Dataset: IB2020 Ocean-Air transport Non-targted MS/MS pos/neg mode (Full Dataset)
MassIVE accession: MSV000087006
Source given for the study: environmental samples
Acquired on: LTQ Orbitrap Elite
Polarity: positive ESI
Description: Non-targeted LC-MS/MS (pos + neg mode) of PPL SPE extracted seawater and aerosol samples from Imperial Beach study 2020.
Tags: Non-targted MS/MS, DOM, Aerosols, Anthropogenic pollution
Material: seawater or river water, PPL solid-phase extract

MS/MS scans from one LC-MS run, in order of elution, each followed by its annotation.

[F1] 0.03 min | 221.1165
109.0639 = 2% <C7H9O+>
112.8635 = 1%
119.0846 = 1%
121.0640 = 1%
133.0641 = 2% <C9H9O+ (C4H8O2 lost)>
133.1001 = 2% <C10H13+ (C3H4O3 lost)>
137.0589 = 3% <C8H9O2+ (C5H8O lost)>
147.0791 = 2% <C10H11O+ (C3H6O2 lost)>
147.1153 = 1%
149.0463 = 1%
151.0747 = 1%
161.0584 = 3% <C10H9O2+ (C3H8O lost)>
161.0946 = 4% <C11H13O+ (C2H4O2 lost)>
163.0403 = 1%
163.0736 = 1%
165.0535 = 38% <C9H9O3+ (C4H8 lost)>
165.0902 = 2% <C10H13O2+ (C3H4O lost)>
175.0749 = 4% <C11H11O2+ (C2H6O lost)>
175.1105 = 4% <C12H15O+ (CH2O2 lost)>
175.1471 = 2%
179.0684 = 3% <C10H11O3+ (C3H6 lost)>
179.1052 = 33% <C11H15O2+ (C2H2O lost)>
193.0849 = 4% <C11H13O3+ (C2H4 lost)>
193.1215 = 3% <C12H17O2+ (CO lost)>
203.0333 = 2%
203.0692 = 3%
203.1049 = 9% <C13H15O2+ (H2O lost)>
221.1152 = 100% <precursor>
Annotation: Composition C13H17O3+; not identified further. Confidence 1.00.

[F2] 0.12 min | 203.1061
62.0682 = 1%
130.0439 = 1%
147.0791 = 2% <C10H11O+ (C3H4O lost)>
147.1166 = 1% <C11H15+ (C2O2 lost)>
157.0994 = 3% <C12H13+ (CH2O2 lost)>
161.0581 = 1% <C10H9O2+ (C3H6 lost)>
161.0948 = 28% <C11H13O+ (C2H2O lost)>
171.9336 = 1%
175.0375 = 2%
175.0743 = 6% <C11H11O2+ (C2H4 lost)>
175.1102 = 10% <C12H15O+ (CO lost)>
185.0948 = 3% <C13H13O+ (H2O lost)>
203.1048 = 100% <precursor>
Annotation: Composition C13H15O2+; not identified further. Confidence 1.00.

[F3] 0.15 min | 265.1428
55.9007 = 14%
67.9331 = 15%
79.9751 = 13%
98.1222 = 17%
141.1106 = 15%
149.0951 = 22% <C10H13O+>
150.8576 = 16%
175.1096 = 26% <C12H15O+ (C3H6O3 lost)>
177.0882 = 18%
188.7774 = 15%
191.0682 = 22% <C11H11O3+ (C4H10O lost)>
191.1061 = 19% <C12H15O2+ (C3H6O2 lost)>
201.0898 = 19% <C13H13O2+ (C2H8O2 lost)>
205.0838 = 25% <C12H13O3+ (C3H8O lost)>
205.1209 = 31% <C13H17O2+ (C2H4O2 lost)>
209.1165 = 88% <C12H17O3+ (C3H4O lost)>
219.0988 = 24%
219.1362 = 28% <C14H19O2+ (CH2O2 lost)>
229.1205 = 24% <C15H17O2+ (2 H2O lost)>
247.0942 = 19%
247.1319 = 39% <C15H19O3+ (H2O lost)>
247.1683 = 27%
265.1420 = 100% <precursor>
Annotation: Ion C15H21O4+, likely [M+H]+ of C15H20O4; structure open. Confidence 0.91.

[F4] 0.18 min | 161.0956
80.0577 = 1%
88.0665 = 1%
89.9223 = 1%
90.0405 = 1%
99.0722 = 1%
105.0692 = 2% <C8H9+ (C3H4O lost)>
110.0344 = 1%
119.0850 = 2% <C9H11+ (C2H2O lost)>
133.0637 = 5% <C9H9O+ (C2H4 lost)>
133.1001 = 7% <C10H13+ (CO lost)>
143.0483 = 1%
143.0850 = 1% <C11H11+ (H2O lost)>
146.0715 = 1% <C10H10O+•>
161.0949 = 100% <precursor>
Annotation: Composition C11H13O+; not identified further. Confidence 1.00.

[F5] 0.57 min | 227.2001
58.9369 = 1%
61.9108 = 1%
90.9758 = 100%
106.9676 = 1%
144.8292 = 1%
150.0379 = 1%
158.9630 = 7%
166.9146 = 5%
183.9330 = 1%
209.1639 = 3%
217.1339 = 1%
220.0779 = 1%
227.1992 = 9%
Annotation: Not annotated.

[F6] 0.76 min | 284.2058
55.9507 = 5%
68.0149 = 5%
72.0397 = 5%
80.0376 = 6%
89.0589 = 56% <C4H9O2+>
133.0850 = 71% <C6H13O3+>
134.0888 = 11%
136.0308 = 5%
142.1530 = 5%
151.0960 = 11% <C6H15O4+>
157.0587 = 5%
177.1110 = 12%
239.1477 = 100% <C10H23O6+ (C2H7N lost)>
279.1089 = 9%
Annotation: Ion C12H30NO6+, likely [M+NH4]+ of C12H26O6; structure open. Confidence 0.90.
Candidates for C12H26O6 [M+NH4]+, with the chance of each: 0.51 3,6,9,12,15-Pentaoxaheptadecan-1-ol, CCOCCOCCOCCOCCOCCO; 0.49 other

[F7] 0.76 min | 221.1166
57.0697 = 1%
119.0850 = 2% <C9H11+>
121.1005 = 2%
121.9543 = 1%
131.0846 = 1%
133.0645 = 2% <C9H9O+ (C4H8O2 lost)>
133.1004 = 2% <C10H13+ (C3H4O3 lost)>
135.0796 = 2% <C9H11O+ (C4H6O2 lost)>
137.0590 = 3% <C8H9O2+ (C5H8O lost)>
147.0797 = 3% <C10H11O+ (C3H6O2 lost)>
147.1158 = 2% <C11H15+ (C2H2O3 lost)>
151.0740 = 2% <C9H11O2+ (C4H6O lost)>
161.0588 = 3% <C10H9O2+ (C3H8O lost)>
161.0952 = 7% <C11H13O+ (C2H4O2 lost)>
161.1315 = 2%
165.0536 = 40% <C9H9O3+ (C4H8 lost)>
165.0900 = 2% <C10H13O2+ (C3H4O lost)>
169.9631 = 1%
175.0744 = 3% <C11H11O2+ (C2H6O lost)>
175.1109 = 4% <C12H15O+ (CH2O2 lost)>
179.0695 = 2% <C10H11O3+ (C3H6 lost)>
179.1056 = 28% <C11H15O2+ (C2H2O lost)>
193.0853 = 2% <C11H13O3+ (C2H4 lost)>
193.1191 = 4%
203.0688 = 5%
203.1050 = 13% <C13H15O2+ (H2O lost)>
203.1423 = 2%
221.1145 = 100% <precursor>
Annotation: Composition C13H17O3+; not identified further. Confidence 1.00.

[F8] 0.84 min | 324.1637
74.0592 = 4% <C3H8NO+>
87.0432 = 3%
88.0747 = 2%
98.0592 = 3%
112.0751 = 2%
116.0697 = 10% <C5H10NO2+>
118.0854 = 4% <C5H12NO2+>
128.0698 = 2%
130.0853 = 29% <C6H12NO2+>
131.0692 = 3%
144.1003 = 2%
146.0801 = 12% <C6H12NO3+>
148.0956 = 2%
160.0957 = 10% <C7H14NO3+>
172.0958 = 4%
190.1062 = 5% <C8H16NO4+>
204.1213 = 4% <C9H18NO4+>
210.0746 = 2%
224.0904 = 3%
230.1376 = 3%
242.1012 = 6% <C11H16NO5+ (C2H10O3 lost)>
256.1169 = 5% <C12H18NO5+ (CH8O3 lost)>
260.1108 = 6% <C11H18NO6+ (C2H8O2 lost)>
274.1268 = 28% <C12H20NO6+ (CH6O2 lost)>
278.1223 = 4% <C11H20NO7+ (C2H6O lost)>
288.1429 = 4% <C13H22NO6+ (2 H2O lost)>
292.1372 = 100% <C12H22NO7+ (CH4O lost)>
306.1529 = 20% <C13H24NO7+ (H2O lost)>
Annotation: Composition C13H26NO8+; not identified further. Confidence 1.00.

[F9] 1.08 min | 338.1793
74.0593 = 9% <C3H8NO+>
85.0278 = 2%
88.0749 = 8% <C4H10NO+>
98.0591 = 7% <C5H8NO+>
100.0751 = 3%
102.0543 = 4% <C4H8NO2+>
112.0751 = 2%
116.0699 = 3%
118.0853 = 31% <C5H12NO2+>
130.0855 = 12% <C6H12NO2+>
131.0697 = 3%
142.0854 = 8% <C7H12NO2+>
144.1008 = 12% <C7H14NO2+>
146.0802 = 4%
160.0957 = 100% <C7H14NO3+>
174.1112 = 7% <C8H16NO3+>
204.1217 = 4%
256.1159 = 2%
270.1302 = 5%
288.1423 = 10% <C13H22NO6+ (CH6O2 lost)>
292.0805 = 3%
292.1347 = 3%
302.1577 = 4%
306.1526 = 45% <C13H24NO7+ (CH4O lost)>
320.0804 = 6%
320.1182 = 9%
320.1691 = 26%
321.1071 = 3%
Annotation: Composition C14H28NO8+; not identified further. Confidence 1.00.

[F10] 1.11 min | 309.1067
124.1109 = 1% <C8H14N+>
180.0641 = 1%
184.1301 = 1%
204.1012 = 1%
206.0780 = 1%
221.1152 = 1% <C13H17O3+ (CN2O3 lost)>
235.0699 = 1%
245.0906 = 1% <C13H13N2O3+ (CH2O2 + H2O lost)>
246.0727 = 1%
247.1053 = 1% <C13H15N2O3+ (CH2O3 lost)>
249.0845 = 1% <C12H13N2O4+ (C2H4O2 lost)>
250.1092 = 1%
253.1406 = 1%
263.1012 = 3% <C13H15N2O4+ (CH2O2 lost)>
264.0842 = 1%
265.1161 = 2% <C13H17N2O4+ (CO2 lost)>
273.0848 = 6% <C14H13N2O4+ (2 H2O lost)>
277.0794 = 1%
277.1140 = 1%
277.1432 = 1%
281.1137 = 1%
291.0950 = 23% <C14H15N2O5+ (H2O lost)>
291.1310 = 4%
292.0798 = 1% <C14H14NO6+ (NH3 lost)>
292.1170 = 1%
309.1057 = 100% <precursor>
Annotation: Composition C14H17N2O6+; not identified further. Confidence 1.00.
Candidates, with the chance of each: 0.21 Indicaxanthin, O=C([O-])C1=CC(=CC=[N+]2CCCC2C(=O)O)CC(C(=O)O)N1 as [M+H]+; 0.04 O=C(O)C1=NC(C(=O)O)CC(C=CNC(CCCO)C(=O)O)=C1 as [M+H-H2O]+; 0.75 other

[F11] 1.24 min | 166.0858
120.0797 = 100% <C8H10N+ phenylalanine immonium>
131.0480 = 5% <C9H7O+ (H2O + NH3 lost)>
149.0586 = 3%
166.0848 = 22% <precursor>
Annotation: Phenylalanine, NC(Cc1ccccc1)C(=O)O; C9H11NO2, [M+H]+. No standard was run. Confidence 0.93.
Candidates for C9H11NO2 [M+H]+, with the chance of each: 0.93 Phenylalanine, NC(Cc1ccccc1)C(=O)O; 0.07 other

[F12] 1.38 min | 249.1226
72.0800 = 1% <C4H10N+>
137.0583 = 1%
158.0957 = 2% <C11H12N+ (C2H5NO3 lost)>
172.0977 = 1%
175.0746 = 1%
175.1097 = 1%
187.1217 = 18% <C12H15N2+ (CH2O3 lost)>
189.0529 = 1%
189.0894 = 1% <C12H13O2+ (CH4N2O lost)>
202.0848 = 4% <C12H12NO2+ (CH5NO lost)>
203.0803 = 1% <C11H11N2O2+ (C2H6O lost)>
203.1050 = 1%
203.1419 = 1%
205.1326 = 1% <C12H17N2O+ (CO2 lost)>
221.0954 = 1%
230.9441 = 1%
231.0756 = 2%
231.1120 = 11% <C13H15N2O2+ (H2O lost)>
231.1351 = 1%
232.0954 = 1%
249.1221 = 100% <precursor>
Annotation: Composition C13H17N2O3+; not identified further. Confidence 1.00.

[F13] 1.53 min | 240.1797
89.0589 = 26% <C4H9O2+>
90.0625 = 3%
103.0379 = 4%
107.0694 = 6% <C4H11O3+>
133.0850 = 29%
134.0885 = 2%
151.0956 = 7% <C6H15O4+ (C4H11NO lost)>
152.0699 = 1%
176.0684 = 1%
177.1107 = 6% <C8H17O4+ (C2H9NO lost)>
178.0849 = 3%
180.1002 = 2%
180.1368 = 2%
182.1186 = 1%
194.0432 = 1%
194.0800 = 4%
194.1161 = 2%
195.1215 = 100% <C8H19O5+ (C2H7N lost)>
196.0951 = 2%
204.0649 = 2%
208.0584 = 2%
208.0943 = 1%
212.0695 = 2%
212.0906 = 2%
222.0378 = 4%
222.0733 = 6%
222.1118 = 3%
222.1467 = 4%
Annotation: Ion C10H26NO5+, likely [M+NH4]+ of C10H22O5; structure open. Confidence 0.93.
Candidates for C10H22O5 [M+NH4]+, with the chance of each: 0.43 3,6,9,12-Tetraoxatetradecan-1-ol, CCOCCOCCOCCOCCO; 0.57 other

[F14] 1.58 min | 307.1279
140.0698 = 1% <C7H10NO2+>
168.0638 = 1%
185.0294 = 1%
185.1361 = 1%
205.1217 = 1%
219.1114 = 1% <C12H15N2O2+ (C3H4O3 lost)>
244.0960 = 1%
245.1279 = 1%
246.1123 = 1%
247.1094 = 2%
261.0849 = 2% <C13H13N2O4+ (C2H6O lost)>
261.1230 = 3%
262.1069 = 2%
263.1010 = 1% <C13H15N2O4+ (C2H4O lost)>
263.1378 = 2% <C14H19N2O3+ (CO2 lost)>
265.0822 = 1%
265.1167 = 1%
271.1064 = 1%
275.1607 = 1%
279.0982 = 1%
279.1329 = 2% <C14H19N2O4+ (CO lost)>
289.0388 = 1%
289.0811 = 3%
289.1161 = 21% <C15H17N2O4+ (H2O lost)>
289.1486 = 1%
289.1795 = 1%
290.0987 = 2%
307.1280 = 100% <precursor>
Annotation: Composition C15H19N2O5+; not identified further. Confidence 0.99.

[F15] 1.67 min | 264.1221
218.0797 = 1% <C12H12NO3+ (C2H6O lost)>
218.1164 = 2% <C13H16NO2+ (CH2O2 lost)>
220.1316 = 1% <C13H18NO2+ (CO2 lost)>
222.1092 = 1%
236.0905 = 1% <C12H14NO4+ (C2H4 lost)>
236.1274 = 1% <C13H18NO3+ (CO lost)>
246.0756 = 1%
246.1106 = 10% <C14H16NO3+ (H2O lost)>
247.1069 = 1%
264.1209 = 100% <precursor>
Annotation: Ion C14H18NO4+, likely [M+H]+ of C14H17NO4; structure open. Confidence 0.72.

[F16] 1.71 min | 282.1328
74.0230 = 1% <C2H4NO2+>
111.0795 = 1%
131.0846 = 1%
149.0951 = 3% <C10H13O+>
151.0744 = 4% <C9H11O2+>
160.0748 = 1%
163.1110 = 1%
170.0800 = 1%
172.0595 = 1%
178.0852 = 3% <C10H12NO2+>
191.1055 = 4% <C12H15O2+ (C2H5NO3 lost)>
194.1164 = 3% <C11H16NO2+ (C3H4O3 lost)>
206.0803 = 1% <C11H12NO3+ (C3H8O2 lost)>
209.1155 = 1% <C12H17O3+ (C2H3NO2 lost)>
218.0798 = 1%
218.1158 = 1% <C13H16NO2+ (CH2O2 + H2O lost)>
222.1112 = 2% <C12H16NO3+ (C2H4O2 lost)>
224.0904 = 12% <C11H14NO4+ (C3H6O lost)>
236.0908 = 1% <C12H14NO4+ (C2H6O lost)>
236.1267 = 22% <C13H18NO3+ (CH2O2 lost)>
240.1217 = 4% <C12H18NO4+ (C2H2O lost)>
264.0836 = 2%
264.1201 = 3%
282.1318 = 100% <precursor>
Annotation: Ion C14H20NO5+, likely [M+H]+ of C14H19NO5; structure open. Confidence 0.93.
Candidates for C14H19NO5 [M+H]+, with the chance of each: 0.22 CC(=O)C=CC=C(C)C1CNC(C(=O)O)C1CC(=O)O (in silico); 0.78 other

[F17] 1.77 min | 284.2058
70.0649 = 4%
89.0590 = 40% <C4H9O2+>
107.0701 = 4%
130.0855 = 3%
133.0851 = 65% <C6H13O3+>
151.0955 = 10% <C6H15O4+>
177.1112 = 13%
186.1120 = 3%
195.1227 = 7%
210.0761 = 2%
220.0959 = 4%
220.1328 = 3%
224.0552 = 3%
224.0910 = 5%
224.1281 = 3%
238.0693 = 4%
238.1053 = 10%
238.1430 = 5%
239.1478 = 100% <C10H23O6+ (C2H7N lost)>
248.0549 = 3%
248.0906 = 8%
252.0499 = 2%
252.0877 = 4%
256.0963 = 3%
266.0633 = 10%
266.1000 = 20%
266.1364 = 7%
266.1749 = 5%
Annotation: Ion C12H30NO6+, likely [M+NH4]+ of C12H26O6; structure open. Confidence 0.90.
Candidates for C12H26O6 [M+NH4]+, with the chance of each: 0.41 3,6,9,12,15-Pentaoxaheptadecan-1-ol, CCOCCOCCOCCOCCOCCO; 0.59 other

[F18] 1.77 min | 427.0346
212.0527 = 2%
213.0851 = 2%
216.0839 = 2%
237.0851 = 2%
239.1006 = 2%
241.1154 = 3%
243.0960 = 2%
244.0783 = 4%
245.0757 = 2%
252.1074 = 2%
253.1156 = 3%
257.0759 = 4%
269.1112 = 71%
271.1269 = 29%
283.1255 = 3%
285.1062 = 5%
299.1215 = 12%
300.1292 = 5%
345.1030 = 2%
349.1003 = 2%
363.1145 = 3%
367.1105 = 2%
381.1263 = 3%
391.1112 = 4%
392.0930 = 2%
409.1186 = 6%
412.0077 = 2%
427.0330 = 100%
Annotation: Not annotated.

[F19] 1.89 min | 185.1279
100.0748 = 5% <C5H10NO+ (C4H7NO lost)>
125.1064 = 36% <C7H13N2+ (C2H4O2 lost)>
126.0904 = 100% <C7H12NO+ (C2H5NO lost)>
129.0688 = 1%
143.1169 = 30% <C7H15N2O+ (C2H2O lost)>
157.0637 = 2%
157.1002 = 2%
167.0807 = 1%
167.1166 = 2%
185.1272 = 82% <precursor>
Annotation: Composition C9H17N2O2+; not identified further. Likely class: Pyrrolidines. Confidence 1.00.

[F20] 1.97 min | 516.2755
84.0436 = 18% <C4H6NO+>
101.0700 = 46% <C4H9N2O+>
128.0807 = 10% <C5H10N3O+>
129.0648 = 29% <C5H9N2O2+>
132.1005 = 6% <C6H14NO2+>
146.0913 = 26% <C5H12N3O2+>
195.0751 = 9% <C9H11N2O3+>
197.1270 = 15% <C10H17N2O2+>
211.1172 = 28% <C9H15N4O2+>
212.1015 = 25% <C9H14N3O3+>
222.0859 = 12% <C10H12N3O3+>
223.0696 = 9% <C10H11N2O4+>
239.1122 = 83% <C10H15N4O3+>
240.0961 = 100% <C10H14N3O4+>
242.1481 = 57% <C11H20N3O3+>
243.1321 = 53% <C11H19N2O4+>
257.1227 = 43% <C10H17N4O4+>
260.1588 = 21% <C11H22N3O4+>
308.1573 = 6%
351.1273 = 25%
354.1637 = 10% <C16H24N3O6+>
367.1701 = 25% <C15H23N6O5+>
368.1537 = 34% <C15H22N5O6+>
370.2058 = 9% <C16H28N5O5+>
385.1805 = 15% <C15H25N6O6+>
419.1895 = 17% <C20H27N4O6+ (CH11N3O2 lost)>
481.2373 = 11% <C21H33N6O7+ (H2O + NH3 lost)>
498.2640 = 28% <C21H36N7O7+ (H2O lost)>
Annotation: Ion C21H38N7O8+, likely [M+H]+ of C21H37N7O8; structure open. Confidence 0.99.
Candidates for C21H37N7O8 [M+H]+, with the chance of each: 0.07 CC(C)CC(NC(=O)C(CCC(N)=O)NC(=O)C(CCC(N)=O)NC(=O)C(N)CCC(N)=O)C(=O)O (in silico); 0.05 CCC(C)C(NC(=O)C(CCC(N)=O)NC(=O)C(CCC(N)=O)NC(=O)C(N)CCC(N)=O)C(=O)O (in silico); 0.88 other

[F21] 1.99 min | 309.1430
126.0215 = 1%
184.0957 = 3% <C9H14NO3+>
210.0774 = 1%
223.0371 = 2%
223.1067 = 1% <C11H15N2O3+ (C4H6O2 lost)>
246.0750 = 1% <C13H12NO4+ (C2H9NO lost)>
246.1114 = 1% <C14H16NO3+ (CH5NO2 lost)>
247.1429 = 1% <C14H19N2O2+ (CH2O3 lost)>
248.0890 = 1% <C13H14NO4+ (C2H7NO lost)>
248.1273 = 1%
249.0858 = 1% <C12H13N2O4+ (C3H8O lost)>
249.1217 = 1% <C13H17N2O3+ (C2H4O2 lost)>
263.1039 = 3%
263.1375 = 2% <C14H19N2O3+ (CH2O2 lost)>
264.1201 = 1% <C14H18NO4+ (CH3NO lost)>
265.1158 = 2% <C13H17N2O4+ (C2H4O lost)>
265.1533 = 1% <C14H21N2O3+ (CO2 lost)>
273.0889 = 1%
273.1209 = 2% <C15H17N2O3+ (2 H2O lost)>
277.0804 = 1%
277.1156 = 2% <C14H17N2O4+ (CH4O lost)>
281.1129 = 1%
291.0972 = 9%
291.1320 = 17% <C15H19N2O4+ (H2O lost)>
291.1663 = 1%
292.0799 = 1%
292.1161 = 3% <C15H18NO5+ (NH3 lost)>
309.1431 = 100% <precursor>
Annotation: Composition C15H21N2O5+; not identified further. Confidence 1.00.

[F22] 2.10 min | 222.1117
148.0746 = 1%
176.0693 = 1%
176.1058 = 21% <C11H14NO+ (CH2O2 lost)>
178.1213 = 1%
194.0792 = 1%
194.1163 = 2%
204.0649 = 2%
204.1005 = 60% <C12H14NO2+ (H2O lost)>
222.1107 = 100% <precursor>
Annotation: Ion C12H16NO3+, likely [M+H]+ of C12H15NO3; structure open. Confidence 0.92.
